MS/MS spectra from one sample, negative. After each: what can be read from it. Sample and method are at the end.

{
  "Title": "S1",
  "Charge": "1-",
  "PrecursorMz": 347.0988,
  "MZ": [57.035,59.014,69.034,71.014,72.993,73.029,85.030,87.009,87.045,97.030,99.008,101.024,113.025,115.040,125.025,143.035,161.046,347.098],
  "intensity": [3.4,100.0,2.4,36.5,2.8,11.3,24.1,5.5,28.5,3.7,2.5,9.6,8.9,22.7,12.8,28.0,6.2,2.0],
  "label": ["","C2H3O2-","","C3H3O2-","","C3H5O2-","C4H5O2-","C3H3O3-","C4H7O2-","","","C4H5O3-","C5H5O3-","C5H7O3-","C6H5O3-","C6H7O4-","C6H9O5-","C14H19O10- (precursor)"]
}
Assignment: Composition C14H19O10-; not identified further. Collision energy 27.5.

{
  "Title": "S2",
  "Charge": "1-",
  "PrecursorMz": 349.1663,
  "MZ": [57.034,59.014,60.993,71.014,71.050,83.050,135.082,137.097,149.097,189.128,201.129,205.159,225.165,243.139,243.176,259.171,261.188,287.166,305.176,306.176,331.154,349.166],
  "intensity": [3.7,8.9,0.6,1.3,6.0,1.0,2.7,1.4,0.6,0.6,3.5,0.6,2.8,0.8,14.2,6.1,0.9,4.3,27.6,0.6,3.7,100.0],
  "label": ["C3H5O-","C2H3O2-","","C3H3O2-","C4H7O-","","C9H11O-","C9H13O-","","","C14H17O-","","C17H21-","","C17H23O-","C17H23O2-","","C18H23O3-","C18H25O4-","","C19H23O5-","C19H25O6- (precursor)"]
}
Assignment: Likely formula C19H26O6 ([M-H]-, ion C19H25O6-). Class: Prenol lipids. Collision energy 27.5.

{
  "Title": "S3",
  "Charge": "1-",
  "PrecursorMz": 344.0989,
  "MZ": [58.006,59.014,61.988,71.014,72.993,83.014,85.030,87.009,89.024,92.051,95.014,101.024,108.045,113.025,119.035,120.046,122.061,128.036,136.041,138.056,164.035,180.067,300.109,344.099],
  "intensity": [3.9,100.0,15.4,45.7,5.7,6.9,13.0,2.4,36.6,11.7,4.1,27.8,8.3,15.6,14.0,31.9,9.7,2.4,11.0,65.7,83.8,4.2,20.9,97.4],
  "label": ["","C2H3O2-","","C3H3O2-","C2HO3-","C4H3O2-","C4H5O2-","","C3H5O3-","C6H6N-","C5H3O2-","C4H5O3-","C6H6NO-","C5H5O3-","C4H7O4-","C7H6NO-","C7H8NO-","","C7H6NO2-","C7H8NO2-","C8H6NO3-","C9H10NO3-","C13H18NO7-","C14H18NO9- (precursor)"]
}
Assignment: Composition C14H18NO9-; not identified further. Collision energy 27.5.

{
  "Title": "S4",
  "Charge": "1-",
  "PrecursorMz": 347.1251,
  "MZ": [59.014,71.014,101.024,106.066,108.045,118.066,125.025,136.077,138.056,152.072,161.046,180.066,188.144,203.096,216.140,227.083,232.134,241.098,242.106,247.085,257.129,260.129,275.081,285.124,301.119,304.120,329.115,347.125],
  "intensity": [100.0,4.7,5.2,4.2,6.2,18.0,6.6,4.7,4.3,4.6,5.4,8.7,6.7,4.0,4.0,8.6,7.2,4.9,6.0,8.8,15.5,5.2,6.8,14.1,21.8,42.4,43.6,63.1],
  "label": ["C2H3O2-","C3H3O2-","C4H5O3-","C7H8N-","C6H6NO-","C8H8N-","C6H5O3-","C8H10NO-","C7H8NO2-","C8H10NO2-","C6H9O5-","C9H10NO3-","","","C14H18NO-","C13H11N2O2-","C14H18NO2-","C14H13N2O2-","","","C15H17N2O2-","C15H18NO3-","","C16H17N2O3-","C16H17N2O4-","C16H18NO5-","C17H17N2O5-","C17H19N2O6- (precursor)"]
}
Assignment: Tentative composition C17H19N2O6-. Collision energy 27.5.

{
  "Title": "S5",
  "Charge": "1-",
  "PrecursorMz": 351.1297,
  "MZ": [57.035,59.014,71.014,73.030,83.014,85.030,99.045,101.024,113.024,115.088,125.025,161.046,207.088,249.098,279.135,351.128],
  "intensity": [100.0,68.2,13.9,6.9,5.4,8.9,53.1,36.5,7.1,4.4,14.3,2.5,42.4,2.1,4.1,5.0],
  "label": ["C3H5O-","C2H3O2-","C3H3O2-","C3H5O2-","C4H3O2-","C4H5O2-","C5H7O2-","C4H5O3-","C5H5O3-","","C6H5O3-","","C8H15O6-","","","C14H23O10- (precursor)"]
}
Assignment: Composition C14H23O10-; not identified further. Collision energy 27.5.

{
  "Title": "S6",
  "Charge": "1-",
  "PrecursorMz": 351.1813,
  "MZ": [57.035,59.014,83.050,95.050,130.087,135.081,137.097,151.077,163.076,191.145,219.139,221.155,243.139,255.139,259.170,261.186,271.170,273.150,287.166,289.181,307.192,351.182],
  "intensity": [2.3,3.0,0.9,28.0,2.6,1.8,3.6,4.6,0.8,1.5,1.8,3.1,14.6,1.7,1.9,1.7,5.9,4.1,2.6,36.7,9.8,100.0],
  "label": ["C3H5O-","C2H3O2-","","C6H7O-","","C9H11O-","C9H13O-","C9H11O2-","","","C14H19O2-","C14H21O2-","C16H19O2-","C17H19O2-","C17H23O2-","C17H25O2-","C18H23O2-","C17H21O3-","C18H23O3-","C18H25O3-","C18H27O4-","C19H27O6- (precursor)"]
}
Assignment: Likely formula C19H28O6 ([M-H]-, ion C19H27O6-). Collision energy 27.5.

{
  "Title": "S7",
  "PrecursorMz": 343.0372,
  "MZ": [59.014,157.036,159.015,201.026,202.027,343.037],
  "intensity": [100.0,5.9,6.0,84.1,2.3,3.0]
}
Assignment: Unassigned. Collision energy 27.5.

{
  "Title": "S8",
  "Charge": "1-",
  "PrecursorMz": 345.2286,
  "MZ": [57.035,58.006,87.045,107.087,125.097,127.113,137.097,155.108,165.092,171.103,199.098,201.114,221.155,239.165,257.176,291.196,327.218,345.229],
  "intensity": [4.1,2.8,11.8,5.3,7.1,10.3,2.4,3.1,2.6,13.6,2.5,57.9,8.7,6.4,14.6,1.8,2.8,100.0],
  "label": ["C3H5O-","","C4H7O2-","C8H11-","C8H13O-","C8H15O-","C9H13O-","C9H15O2-","C10H13O2-","C9H15O3-","C10H15O4-","C10H17O4-","","C14H23O3-","C14H25O4-","","C18H31O5-","C18H33O6- (precursor)"]
}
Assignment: Composition C18H33O6-; not identified further. Class: Fatty Acyls. Collision energy 27.5.

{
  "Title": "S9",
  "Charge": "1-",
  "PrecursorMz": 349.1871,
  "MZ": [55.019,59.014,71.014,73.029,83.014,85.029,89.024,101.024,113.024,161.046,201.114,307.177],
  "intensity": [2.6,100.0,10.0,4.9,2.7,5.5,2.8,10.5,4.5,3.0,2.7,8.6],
  "label": ["","C2H3O2-","C3H3O2-","C3H5O2-","","C4H5O2-","","C4H5O3-","C5H5O3-","","","C14H27O7-"]
}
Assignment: Composition C16H29O8-; not identified further. Class: Fatty Acyls. Collision energy 27.5.

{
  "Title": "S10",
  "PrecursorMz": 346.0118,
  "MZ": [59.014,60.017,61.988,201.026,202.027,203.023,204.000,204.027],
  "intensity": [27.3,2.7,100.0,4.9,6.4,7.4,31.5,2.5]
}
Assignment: Unknown. Collision energy 27.5.

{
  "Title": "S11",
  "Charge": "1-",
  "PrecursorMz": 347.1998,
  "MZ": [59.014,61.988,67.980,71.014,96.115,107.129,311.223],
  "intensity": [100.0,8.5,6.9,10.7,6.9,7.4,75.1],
  "label": ["C2H3O2-","","","C3H3O2-","","","C18H31O4-"]
}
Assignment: Composition C18H32ClO4-; not identified further. Collision energy 27.5.

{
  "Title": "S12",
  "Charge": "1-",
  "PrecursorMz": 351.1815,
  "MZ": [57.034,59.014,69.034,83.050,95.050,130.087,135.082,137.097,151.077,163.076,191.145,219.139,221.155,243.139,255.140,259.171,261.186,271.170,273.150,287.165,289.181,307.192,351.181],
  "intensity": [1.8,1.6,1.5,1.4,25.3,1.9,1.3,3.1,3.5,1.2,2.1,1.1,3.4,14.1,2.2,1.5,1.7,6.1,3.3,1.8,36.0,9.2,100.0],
  "label": ["C3H5O-","C2H3O2-","C4H5O-","","C6H7O-","","","C9H13O-","C9H11O2-","","C13H19O-","","C14H21O2-","C16H19O2-","","C17H23O2-","C17H25O2-","C18H23O2-","C17H21O3-","C18H23O3-","C18H25O3-","C18H27O4-","C19H27O6- (precursor)"]
}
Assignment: Likely formula C19H28O6 ([M-H]-, ion C19H27O6-). Collision energy 27.5.

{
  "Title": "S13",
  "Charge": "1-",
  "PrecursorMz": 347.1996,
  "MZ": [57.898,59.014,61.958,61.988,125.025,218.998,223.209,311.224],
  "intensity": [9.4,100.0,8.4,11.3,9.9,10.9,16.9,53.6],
  "label": ["","C2H3O2-","","","C6H5O3-","","","C18H31O4-"]
}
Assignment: Composition C18H32ClO4-; not identified further. Collision energy 27.5.

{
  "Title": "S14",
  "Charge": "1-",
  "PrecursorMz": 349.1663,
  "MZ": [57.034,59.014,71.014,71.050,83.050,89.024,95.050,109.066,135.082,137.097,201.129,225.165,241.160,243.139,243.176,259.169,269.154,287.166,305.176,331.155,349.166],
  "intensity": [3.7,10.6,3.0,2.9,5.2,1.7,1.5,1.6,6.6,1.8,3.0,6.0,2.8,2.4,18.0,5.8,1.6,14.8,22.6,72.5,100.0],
  "label": ["C3H5O-","C2H3O2-","C3H3O2-","C4H7O-","C5H7O-","","","","C9H11O-","","C14H17O-","C17H21-","","","C17H23O-","C17H23O2-","","C18H23O3-","C18H25O4-","C19H23O5-","C19H25O6- (precursor)"]
}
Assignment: Likely formula C19H26O6 ([M-H]-, ion C19H25O6-). Class: Prenol lipids. Collision energy 27.5.

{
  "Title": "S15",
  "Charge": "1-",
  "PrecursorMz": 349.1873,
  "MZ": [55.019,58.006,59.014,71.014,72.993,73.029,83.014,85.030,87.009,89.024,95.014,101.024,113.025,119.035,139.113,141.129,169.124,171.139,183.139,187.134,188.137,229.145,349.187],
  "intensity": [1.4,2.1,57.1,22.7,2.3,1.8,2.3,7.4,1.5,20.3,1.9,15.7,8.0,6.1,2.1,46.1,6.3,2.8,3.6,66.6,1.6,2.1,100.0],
  "label": ["","","C2H3O2-","C3H3O2-","","","","C4H5O2-","","C3H5O3-","","C4H5O3-","C5H5O3-","C4H7O4-","","C9H17O-","C10H17O2-","C10H19O2-","C11H19O2-","C10H19O3-","","","C16H29O8- (precursor)"]
}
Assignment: Likely formula C16H30O8 ([M-H]-, ion C16H29O8-). Class: Fatty Acyls. Collision energy 27.5.
Chance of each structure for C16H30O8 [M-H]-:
  CCCCCCCCC(OC1OC(CO)C(O)C(O)C1O)C(=O)O (in silico) (0.16)
  not listed (0.84)

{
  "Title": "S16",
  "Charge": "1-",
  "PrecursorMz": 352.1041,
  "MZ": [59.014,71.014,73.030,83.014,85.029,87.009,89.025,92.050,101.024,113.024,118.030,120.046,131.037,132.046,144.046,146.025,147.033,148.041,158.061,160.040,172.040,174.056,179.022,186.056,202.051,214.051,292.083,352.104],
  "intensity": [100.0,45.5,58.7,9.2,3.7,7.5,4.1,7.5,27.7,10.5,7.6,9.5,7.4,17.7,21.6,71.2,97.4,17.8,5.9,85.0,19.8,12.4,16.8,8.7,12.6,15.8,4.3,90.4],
  "label": ["C2H3O2-","C3H3O2-","C3H5O2-","C4H3O2-","","C3H3O3-","C3H5O3-","C6H6N-","C4H5O3-","C5H5O3-","C7H4NO-","C7H6NO-","","C8H6NO-","C9H6NO-","","C8H5NO2-•","C8H6NO2-","C10H8NO-","C9H6NO2-","C10H6NO2-","C10H8NO2-","C8H5NO4-•","C11H8NO2-","C11H8NO3-","C12H8NO3-","C14H14NO6-","C16H18NO8- (precursor)"]
}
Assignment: Likely formula C16H19NO8 ([M-H]-, ion C16H18NO8-). Collision energy 27.5.

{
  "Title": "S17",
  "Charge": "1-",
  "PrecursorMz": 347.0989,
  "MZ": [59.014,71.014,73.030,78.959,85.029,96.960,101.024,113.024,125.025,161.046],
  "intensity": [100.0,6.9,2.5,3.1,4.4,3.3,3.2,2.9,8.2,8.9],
  "label": ["C2H3O2-","C3H3O2-","","","C4H5O2-","","","","C6H5O3-","C6H9O5-"]
}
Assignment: Composition C14H19O10-; not identified further. Class: Organooxygen compounds. Collision energy 27.5.
Chance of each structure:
  Glucosylisomaltol, CC(=O)c1occc1OC1OC(CO)C(O)C(O)C1O as [M+CH3COO]- (0.19)
  CC(=O)OCC1OC(O)C(OC(C)=O)C(OC(C)=O)C1OC(C)=O as [M-H]- (0.08)
  Cc1occc(=O)c1OC1OC(CO)C(O)C(O)C1O as [M+CH3COO]- (0.07)
  CC(=O)OCC1OC(OC(C)=O)C(O)C(OC(C)=O)C1OC(C)=O as [M-H]- (0.05)
  CC(=O)OCC1OC(OC(C)=O)C(OC(C)=O)C(O)C1OC(C)=O as [M-H]- (0.04)
  not listed (0.57)

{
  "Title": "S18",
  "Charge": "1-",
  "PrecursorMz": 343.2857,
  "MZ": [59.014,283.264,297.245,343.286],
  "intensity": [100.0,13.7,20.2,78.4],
  "label": ["C2H3O2-","C18H35O2-","","C20H39O4- (precursor)"]
}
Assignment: Composition C20H39O4-; not identified further. Collision energy 27.5.

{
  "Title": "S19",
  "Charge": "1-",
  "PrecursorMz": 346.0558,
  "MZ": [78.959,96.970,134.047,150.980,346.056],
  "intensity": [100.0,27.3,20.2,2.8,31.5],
  "label": ["O3P-","H2O4P-","C5H4N5-","C3H4O5P-","C10H13N5O7P- (precursor)"]
}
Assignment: [M-H]- of adenosine 5'-monophosphate (C10H14N5O7P); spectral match. Nc1ncnc2c1ncn2C1OC(COP(=O)(O)O)C(O)C1O Alternative with the same formula: 3'-AMP (Nc1ncnc2c1ncn2C1OC(CO)C(OP(=O)(O)O)C1O). Class: Nucleosides, nucleotides, and analogues > Purine nucleotides. Collision energy 27.5.

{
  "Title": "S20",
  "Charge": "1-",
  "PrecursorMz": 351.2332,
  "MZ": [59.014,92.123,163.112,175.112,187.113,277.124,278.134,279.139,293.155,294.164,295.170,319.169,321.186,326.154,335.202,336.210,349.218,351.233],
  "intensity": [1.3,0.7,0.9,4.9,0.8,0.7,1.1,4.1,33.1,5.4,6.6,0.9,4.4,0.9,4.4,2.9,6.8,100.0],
  "label": ["","","","C12H15O-","","","","C19H19O2-","C20H21O2-","","C20H23O2-","","C22H25O2-","","C23H27O2-","","","C24H31O2- (precursor)"]
}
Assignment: Likely formula C24H32O2 ([M-H]-, ion C24H31O2-). Collision energy 27.5.
Chance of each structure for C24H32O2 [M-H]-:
  Cc1cc(C=Cc2cc(C)c(O)cc2C(C)(C)C)c(C(C)(C)C)cc1O (0.21)
  Cc1cc(C=Cc2cc(C)c(O)c(C(C)(C)C)c2)cc(C(C)(C)C)c1O (0.05)
  CC(C)(C)c1cc2c(O)c(c1)CCc1cc(C(C)(C)C)cc(c1O)CC2 (0.04)
  Cc1cc(O)c(C(C)(C)C)cc1C=Cc1cc(C(C)(C)C)c(O)cc1C (0.03)
  not listed (0.67)

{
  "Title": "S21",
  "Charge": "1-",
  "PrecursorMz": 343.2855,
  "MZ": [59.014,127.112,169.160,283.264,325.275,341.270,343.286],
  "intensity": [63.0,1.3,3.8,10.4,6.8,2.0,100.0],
  "label": ["C2H3O2-","","C11H21O-","C18H35O2-","C20H37O3-","","C20H39O4- (precursor)"]
}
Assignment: Composition C20H39O4-; not identified further. Collision energy 27.5.

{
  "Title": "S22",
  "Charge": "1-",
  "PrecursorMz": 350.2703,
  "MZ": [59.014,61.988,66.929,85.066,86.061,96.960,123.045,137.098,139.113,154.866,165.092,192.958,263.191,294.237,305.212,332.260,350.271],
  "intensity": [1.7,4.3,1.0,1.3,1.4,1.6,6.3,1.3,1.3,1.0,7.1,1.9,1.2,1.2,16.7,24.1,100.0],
  "label": ["C2H3O2-","","","C5H9O-","C4H8NO-","","C7H7O2-","C9H13O-","C9H15O-","","C10H13O2-","","","","C19H29O3-","C21H34NO2-","C21H36NO3- (precursor)"]
}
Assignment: Composition C21H36NO3-; not identified further. Collision energy 27.5.

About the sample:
Study organism: Glycine max
Mass spectrometer: Q Exactive
Study: Reference metabolome of Glycine max, several tissues, redundant spectra removed
